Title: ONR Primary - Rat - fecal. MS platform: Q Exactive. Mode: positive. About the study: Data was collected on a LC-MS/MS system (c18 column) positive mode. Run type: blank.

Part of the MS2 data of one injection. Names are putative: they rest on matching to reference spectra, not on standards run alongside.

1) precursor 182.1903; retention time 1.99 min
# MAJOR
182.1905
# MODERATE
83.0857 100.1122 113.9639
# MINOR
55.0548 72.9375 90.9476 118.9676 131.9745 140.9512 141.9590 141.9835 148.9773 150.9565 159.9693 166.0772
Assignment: The ion is C12H24N+. Estimated probability 1.00.
Peaks:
182.1905 = C12H24N+ (precursor)
100.1122 = C6H14N+ (C6H10 lost)
83.0857 = C6H11+ (C6H13N lost)
55.0548 = C4H7+

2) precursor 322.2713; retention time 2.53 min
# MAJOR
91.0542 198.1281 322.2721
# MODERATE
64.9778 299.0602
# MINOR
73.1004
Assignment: The ion is C18H37NNaO2+. Another ion of the same compound would help confirm this. Estimated probability 0.94.
Peaks:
322.2721 = C18H37NNaO2+ (precursor)
91.0542 = C7H7+
73.1004 = C5H13+

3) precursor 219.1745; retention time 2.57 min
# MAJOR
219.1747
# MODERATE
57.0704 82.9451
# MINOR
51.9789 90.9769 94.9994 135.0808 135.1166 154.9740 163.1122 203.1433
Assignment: Likely formula C15H22O ([M+H]+, ion C15H23O+). Estimated probability 0.94.
Structure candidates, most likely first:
3,5-Di-tert-butylbenzaldehyde, CC(C)(C)c1cc(C=O)cc(C(C)(C)C)c1 as [M+H]+ 0.27
3,5-Di-tert-butyl-4-hydroxybenzyl alcohol, CC(C)(C)c1cc(CO)cc(C(C)(C)C)c1O as [M+H-H2O]+ 0.05
none of these 0.68
Peaks:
219.1747 = C15H23O+ (precursor)
203.1433 = C14H19O+ (CH4 lost)
163.1122 = C11H15O+ (C4H8 lost)
135.1166 = C10H15+ (C5H8O lost)
135.0808 = C9H11O+ (C6H12 lost)
57.0704 = C4H9+

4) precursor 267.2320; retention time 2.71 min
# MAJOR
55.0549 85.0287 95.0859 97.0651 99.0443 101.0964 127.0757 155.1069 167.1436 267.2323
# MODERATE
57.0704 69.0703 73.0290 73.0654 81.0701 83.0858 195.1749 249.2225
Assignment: The ion is C17H31O2+. Estimated probability 0.99.
Peaks:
267.2323 = C17H31O2+ (precursor)
249.2225 = C17H29O+ (H2O lost)
195.1749 = C13H23O+ (C4H8O lost)
167.1436 = C11H19O+
155.1069 = C9H15O2+
127.0757 = C7H11O2+
101.0964 = C6H13O+
99.0443 = C5H7O2+
97.0651 = C6H9O+
95.0859 = C7H11+
85.0287 = C4H5O2+
83.0858 = C6H11+
81.0701 = C6H9+
73.0654 = C4H9O+
73.0290 = C3H5O2+
69.0703 = C5H9+
57.0704 = C4H9+
55.0549 = C4H7+

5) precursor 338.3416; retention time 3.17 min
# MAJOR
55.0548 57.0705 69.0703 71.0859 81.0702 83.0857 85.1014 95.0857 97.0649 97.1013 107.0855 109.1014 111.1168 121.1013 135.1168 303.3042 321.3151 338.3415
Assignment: C22H43NO, seen as [M+H]+: FA 22:1 amide. Double-bond position and branching are not determined.
Peaks:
338.3415 = C22H44NO+ (precursor)
321.3151 = C22H41O+ (NH3 lost)
303.3042 = C22H39+ (H2O + NH3 lost)
135.1168 = C10H15+
121.1013 = C9H13+
111.1168 = C8H15+
109.1014 = C8H13+
107.0855 = C8H11+
97.1013 = C7H13+
97.0649 = C6H9O+
95.0857 = C7H11+
85.1014 = C6H13+
83.0857 = C6H11+
81.0702 = C6H9+
71.0859 = C5H11+
69.0703 = C5H9+
57.0705 = C4H9+
55.0548 = C4H7+

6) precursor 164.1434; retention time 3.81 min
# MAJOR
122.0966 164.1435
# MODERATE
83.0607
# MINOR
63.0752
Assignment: Likely formula C11H17N ([M+H]+, ion C11H18N+). Estimated probability 0.92.
Peaks:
164.1435 = C11H18N+ (precursor)
122.0966 = C8H12N+ (C3H6 lost)

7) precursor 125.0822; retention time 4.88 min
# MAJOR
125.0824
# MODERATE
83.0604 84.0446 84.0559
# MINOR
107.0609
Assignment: The ion is C5H9N4+. Estimated probability 1.00.
Peaks:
125.0824 = C5H9N4+ (precursor)
84.0559 = C3H6N3+ (C2H3N lost)
83.0604 = C4H7N2+ (CH2N2 lost)

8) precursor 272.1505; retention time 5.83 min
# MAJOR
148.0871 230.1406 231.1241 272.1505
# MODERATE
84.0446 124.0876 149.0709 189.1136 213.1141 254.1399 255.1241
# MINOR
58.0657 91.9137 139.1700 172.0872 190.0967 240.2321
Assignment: Tentative composition C14H18N5O+. Another ion of the same compound would help confirm this. Estimated probability 0.70.
Peaks:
272.1505 = C14H18N5O+ (precursor)
255.1241 = C14H15N4O+ (NH3 lost)
254.1399 = C14H16N5+ (H2O lost)
231.1241 = C12H15N4O+ (C2H3N lost)
230.1406 = C12H16N5+ (C2H2O lost)
213.1141 = C12H13N4+ (C2H5NO lost)
190.0967 = C10H12N3O+ (C4H6N2 lost)
189.1136 = C10H13N4+ (C4H5NO lost)
172.0872 = C10H10N3+
149.0709 = C8H9N2O+
148.0871 = C8H10N3+
124.0876 = C6H10N3+
84.0446 = C4H6NO+
58.0657 = C3H8N+
